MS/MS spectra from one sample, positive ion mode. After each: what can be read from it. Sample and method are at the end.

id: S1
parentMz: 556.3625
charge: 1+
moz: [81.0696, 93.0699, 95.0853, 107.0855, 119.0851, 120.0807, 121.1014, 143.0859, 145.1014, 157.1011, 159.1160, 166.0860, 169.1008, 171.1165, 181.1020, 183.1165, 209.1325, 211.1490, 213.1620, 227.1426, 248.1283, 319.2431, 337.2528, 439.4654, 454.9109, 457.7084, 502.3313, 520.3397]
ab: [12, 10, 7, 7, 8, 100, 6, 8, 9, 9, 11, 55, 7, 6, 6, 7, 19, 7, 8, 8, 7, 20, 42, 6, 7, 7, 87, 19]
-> Level 3: C33H49NO6 | [M+H]+ | Phe-CA or isomer | CC(CCC(=O)NC(Cc1ccccc1)C(=O)O)C1CCC2C3C(O)CC4CC(O)CCC4(C)C3CC(O)C12C Could also be Phe-gMCA (CC(CCC(=O)NC(Cc1ccccc1)C(=O)O)C1CCC2C3C(O)C(O)C4CC(O)CCC4(C)C3CCC12C). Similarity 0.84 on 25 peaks. Retention time: 388 s.
Peak assignments: 81.0696: C6H9+ | 93.0699: C7H9+ | 95.0853: C7H11+ | 107.0855: C8H11+ | 119.0851: C9H11+ | 120.0807: C8H10N+ | 121.1014: C9H13+ | 143.0859: C11H11+ | 145.1014: C11H13+ | 157.1011: C12H13+ | 159.1160: C12H15+ | 166.0860: C9H12NO2+ | 169.1008: C13H13+ | 171.1165: C13H15+ | 183.1165: C14H15+ | 209.1325: C16H17+ | 227.1426: C16H19O+ | 248.1283: C14H18NO3+ | 337.2528: C24H33O+ | 502.3313: C33H44NO3+ (loss of 3 H2O) | 520.3397: C33H46NO4+ (loss of 2 H2O)

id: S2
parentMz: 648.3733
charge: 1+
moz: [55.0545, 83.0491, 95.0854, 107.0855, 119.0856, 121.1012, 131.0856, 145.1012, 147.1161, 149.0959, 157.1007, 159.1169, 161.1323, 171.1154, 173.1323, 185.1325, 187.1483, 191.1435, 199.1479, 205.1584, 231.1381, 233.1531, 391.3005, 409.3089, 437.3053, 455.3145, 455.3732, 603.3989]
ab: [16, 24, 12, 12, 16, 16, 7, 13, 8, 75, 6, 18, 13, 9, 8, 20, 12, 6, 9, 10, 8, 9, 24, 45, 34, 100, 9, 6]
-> Ion C35H54NO10+, likely [M+NH4]+ of C35H50O10; structure open. Retention time: 391 s.
Peak assignments: 55.0545: C4H7+ | 83.0491: C5H7O+ | 95.0854: C7H11+ | 107.0855: C8H11+ | 119.0856: C9H11+ | 121.1012: C9H13+ | 131.0856: C10H11+ | 145.1012: C11H13+ | 147.1161: C11H15+ | 149.0959: C10H13O+ | 157.1007: C12H13+ | 159.1169: C12H15+ | 161.1323: C12H17+ | 173.1323: C13H17+ | 185.1325: C14H17+ | 187.1483: C14H19+ | 191.1435: C13H19O+ | 199.1479: C15H19+ | 205.1584: C14H21O+ | 231.1381: C15H19O2+ | 233.1531: C15H21O2+ | 391.3005: C28H39O+ | 409.3089: C28H41O2+ | 437.3053: C29H41O3+ | 455.3145: C29H43O4+

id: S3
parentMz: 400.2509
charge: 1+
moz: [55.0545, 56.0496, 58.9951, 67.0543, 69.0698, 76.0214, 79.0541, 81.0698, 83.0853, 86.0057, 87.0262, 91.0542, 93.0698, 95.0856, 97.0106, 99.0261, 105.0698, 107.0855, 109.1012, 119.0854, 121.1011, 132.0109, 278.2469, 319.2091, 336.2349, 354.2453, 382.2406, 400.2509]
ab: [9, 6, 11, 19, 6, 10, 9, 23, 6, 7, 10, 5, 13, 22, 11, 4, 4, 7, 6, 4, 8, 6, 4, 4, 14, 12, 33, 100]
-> Best ion formula, uncertain: C21H38NO4S+. Retention time: 391 s.
Peak assignments: 55.0545: C4H7+ | 56.0496: C3H6N+ | 58.9951: C2H3S+ | 67.0543: C5H7+ | 69.0698: C5H9+ | 76.0214: C2H6NS+ | 79.0541: C6H7+ | 81.0698: C6H9+ | 83.0853: C6H11+ | 86.0057: C3H4NS+ | 87.0262: C4H7S+ | 91.0542: C7H7+ | 93.0698: C7H9+ | 95.0856: C7H11+ | 97.0106: C5H5S+ | 99.0261: C5H7S+ | 105.0698: C8H9+ | 107.0855: C8H11+ | 109.1012: C8H13+ | 119.0854: C9H11+ | 121.1011: C9H13+ | 132.0109: C4H6NO2S+ | 278.2469: C18H32NO+ | 319.2091: C20H31OS+ (loss of CH7NO3) | 336.2349: C20H34NOS+ (loss of CH2O2 + H2O) | 354.2453: C20H36NO2S+ (loss of CH2O2) | 382.2406: C21H36NO3S+ (loss of H2O) | 400.2509: precursor

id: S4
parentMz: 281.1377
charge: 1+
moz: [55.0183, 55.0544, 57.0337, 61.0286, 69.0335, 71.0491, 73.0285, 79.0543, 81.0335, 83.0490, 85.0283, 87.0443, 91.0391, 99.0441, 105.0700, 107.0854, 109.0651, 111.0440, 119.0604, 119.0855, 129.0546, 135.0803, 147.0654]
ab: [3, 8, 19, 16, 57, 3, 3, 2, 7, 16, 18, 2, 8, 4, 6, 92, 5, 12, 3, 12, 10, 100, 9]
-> The ion is C15H21O5+. Retention time: 399 s.
Chance of each structure for C15H22O6 [M+H-H2O]+: Cc1ccc(C2OC(CO)C(O)C(C(O)CO)O2)cc1C, p=0.27 | Cc1ccc(C2OCC(O)C(C(O)C(O)CO)O2)cc1C, p=0.09 | Cc1ccc(C2OCC(O)C(C(O)C(O)CO)O2)c(C)c1, p=0.07 | something else, p=0.57
Peak assignments: 55.0544: C4H7+ | 57.0337: C3H5O+ | 61.0286: C2H5O2+ | 69.0335: C4H5O+ | 81.0335: C5H5O+ | 83.0490: C5H7O+ | 85.0283: C4H5O2+ | 91.0391: C3H7O3+ | 105.0700: C8H9+ | 107.0854: C8H11+ | 109.0651: C7H9O+ | 111.0440: C6H7O2+ | 119.0855: C9H11+ | 129.0546: C6H9O3+ | 135.0803: C9H11O+ | 147.0654: C6H11O4+

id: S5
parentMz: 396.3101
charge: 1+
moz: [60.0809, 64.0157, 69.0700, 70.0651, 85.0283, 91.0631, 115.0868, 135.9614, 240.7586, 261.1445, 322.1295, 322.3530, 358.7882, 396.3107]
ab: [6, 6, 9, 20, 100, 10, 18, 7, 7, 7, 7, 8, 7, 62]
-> The ion is C23H42NO4+. Likely class: Fatty Acyls. Retention time: 397 s.
Peak assignments: 60.0809: C3H10N+ | 69.0700: C5H9+ | 70.0651: C4H8N+ | 85.0283: C4H5O2+ | 396.3107: precursor

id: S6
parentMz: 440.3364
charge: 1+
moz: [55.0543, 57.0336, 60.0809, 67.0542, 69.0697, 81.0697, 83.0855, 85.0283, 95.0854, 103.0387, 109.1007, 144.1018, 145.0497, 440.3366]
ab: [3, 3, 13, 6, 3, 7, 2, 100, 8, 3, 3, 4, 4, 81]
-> Fragments are those of a acylcarnitine. Mass fits CAR 18:2;O, C25H45NO5, as [M+H]+. Retention time: 396 s.
Peak assignments: 60.0809: C3H10N+ | 67.0542: C5H7+ | 81.0697: C6H9+ | 85.0283: C4H5O2+ | 95.0854: C7H11+ | 440.3366: precursor

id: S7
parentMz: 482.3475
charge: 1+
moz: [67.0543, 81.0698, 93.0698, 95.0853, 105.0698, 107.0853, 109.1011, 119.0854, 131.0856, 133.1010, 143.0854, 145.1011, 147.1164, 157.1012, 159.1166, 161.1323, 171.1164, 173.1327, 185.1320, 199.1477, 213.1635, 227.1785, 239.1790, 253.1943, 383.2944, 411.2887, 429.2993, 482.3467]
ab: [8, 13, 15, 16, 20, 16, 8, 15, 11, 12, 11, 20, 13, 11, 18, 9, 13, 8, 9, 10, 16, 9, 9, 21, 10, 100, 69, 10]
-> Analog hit: trihydroxycholestanoic acid | CC(CCCC(C)C1CCC2C3C(O)CC4CC(O)CCC4(C)C3CC(O)C12C)C(=O)O | [M+NH4]+ | delta +13.9793 | +O -H2. 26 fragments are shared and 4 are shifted. That gives C27H44O6 ([M+NH4]+). Reads as CH2 oxidized to a carbonyl. The scaffold is a hypothesis. Retention time: 389 s.
Peak assignments: 81.0698: C6H9+ | 93.0698: C7H9+ | 95.0853: C7H11+ | 105.0698: C8H9+ | 107.0853: C8H11+ | 109.1011: C8H13+ | 119.0854: C9H11+ | 131.0856: C10H11+ | 133.1010: C10H13+ | 145.1011: C11H13+ | 147.1164: C11H15+ | 157.1012: C12H13+ | 159.1166: C12H15+ | 161.1323: C12H17+ | 171.1164: C13H15+ | 173.1327: C13H17+ | 185.1320: C14H17+ | 199.1477: C15H19+ | 213.1635: C16H21+ | 227.1785: C17H23+ | 253.1943: C19H25+ | 411.2887: C27H39O3+ (loss of H9NO3) | 429.2993: C27H41O4+ (loss of 2 H2O + NH3) | 482.3467: precursor

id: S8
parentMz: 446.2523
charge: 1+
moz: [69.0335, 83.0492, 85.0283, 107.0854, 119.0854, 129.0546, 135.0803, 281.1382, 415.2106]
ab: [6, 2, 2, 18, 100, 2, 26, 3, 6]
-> Ion C25H36NO6+, likely [M+NH4]+ of C25H32O6; structure open. Retention time: 399 s.
Chance of each structure for C25H32O6 [M+NH4]+: Cc1ccc(C2OC(C(O)CO)C3OC(c4ccc(C)c(C)c4)OC(C)C3O2)cc1C, p=0.13 | Cc1ccc(C2OC3COC(c4ccc(C(C)C)cc4)OC3C(C(O)CO)O2)cc1C, p=0.09 | Cc1ccc(C2OCC3OC(c4ccc(C(C)C)cc4)OC(C(O)CO)C3O2)cc1C, p=0.05 | something else, p=0.73
Peak assignments: 69.0335: C4H5O+ | 107.0854: C8H11+ | 119.0854: C9H11+ | 135.0803: C9H11O+ | 415.2106: C24H31O6+ (loss of CH5N)

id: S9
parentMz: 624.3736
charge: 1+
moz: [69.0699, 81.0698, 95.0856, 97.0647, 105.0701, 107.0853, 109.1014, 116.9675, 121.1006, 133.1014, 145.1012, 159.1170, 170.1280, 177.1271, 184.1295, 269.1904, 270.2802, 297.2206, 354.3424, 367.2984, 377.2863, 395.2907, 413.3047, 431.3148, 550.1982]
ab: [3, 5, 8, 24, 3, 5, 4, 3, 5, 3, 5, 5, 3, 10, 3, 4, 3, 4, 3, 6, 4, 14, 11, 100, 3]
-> Ion C33H54NO10+, likely [M+NH4]+ of C33H50O10; structure open. Likely class: Steroids and steroid derivatives. Retention time: 389 s.
Peak assignments: 81.0698: C6H9+ | 95.0856: C7H11+ | 97.0647: C6H9O+ | 107.0853: C8H11+ | 109.1014: C8H13+ | 121.1006: C9H13+ | 145.1012: C11H13+ | 159.1170: C12H15+ | 177.1271: C12H17O+ | 269.1904: C19H25O+ | 297.2206: C21H29O+ | 367.2984: C26H39O+ | 413.3047: C27H41O3+ | 431.3148: C27H43O4+

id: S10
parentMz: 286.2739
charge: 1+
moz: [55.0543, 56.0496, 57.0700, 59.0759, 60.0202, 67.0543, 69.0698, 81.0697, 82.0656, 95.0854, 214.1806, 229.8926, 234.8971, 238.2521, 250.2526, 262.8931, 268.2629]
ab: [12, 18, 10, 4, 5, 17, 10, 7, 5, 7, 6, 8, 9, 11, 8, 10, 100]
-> Ion C17H36NO2+, likely [M+H]+ of C17H35NO2; structure open. Retention time: 390 s.
Chance of each structure for C17H35NO2 [M+H]+: CCCCCCCCCCCC1CCC(O)C(CO)N1 (in silico), p=0.09 | 3-dehydro-15-methylhexadecasphinganine, CC(C)CCCCCCCCCCCC(=O)C(N)CO, p=0.05 | something else, p=0.86
Peak assignments: 55.0543: C4H7+ | 56.0496: C3H6N+ | 57.0700: C4H9+ | 67.0543: C5H7+ | 69.0698: C5H9+ | 81.0697: C6H9+ | 82.0656: C5H8N+ | 95.0854: C7H11+ | 214.1806: C12H24NO2+ (loss of C5H12) | 238.2521: C16H32N+ (loss of CH4O2) | 250.2526: C17H32N+ (loss of 2 H2O) | 268.2629: C17H34NO+ (loss of H2O)

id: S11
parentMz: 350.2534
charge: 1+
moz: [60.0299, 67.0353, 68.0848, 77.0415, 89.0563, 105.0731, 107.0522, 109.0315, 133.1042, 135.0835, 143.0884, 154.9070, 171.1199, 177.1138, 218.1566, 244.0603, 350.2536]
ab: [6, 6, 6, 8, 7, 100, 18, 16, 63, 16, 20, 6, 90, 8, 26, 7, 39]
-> Unassigned. Retention time: 394 s.

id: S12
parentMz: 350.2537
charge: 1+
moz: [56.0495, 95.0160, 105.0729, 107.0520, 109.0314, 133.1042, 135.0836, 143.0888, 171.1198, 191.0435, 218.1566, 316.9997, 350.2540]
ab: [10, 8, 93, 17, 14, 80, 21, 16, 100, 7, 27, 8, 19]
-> No confident match or formula. Retention time: 390 s.

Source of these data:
Organism: Mus musculus
Instrument: Q Exactive
Study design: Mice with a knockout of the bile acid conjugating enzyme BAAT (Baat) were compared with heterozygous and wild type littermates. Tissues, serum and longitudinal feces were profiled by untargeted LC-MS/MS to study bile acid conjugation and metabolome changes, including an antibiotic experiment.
Genotype: Baat knockout
Material: ileum
Extract: 70% methanol
Data set: BAAT knockout mouse metabolome
Keywords: Mouse, bile acid, BAAT
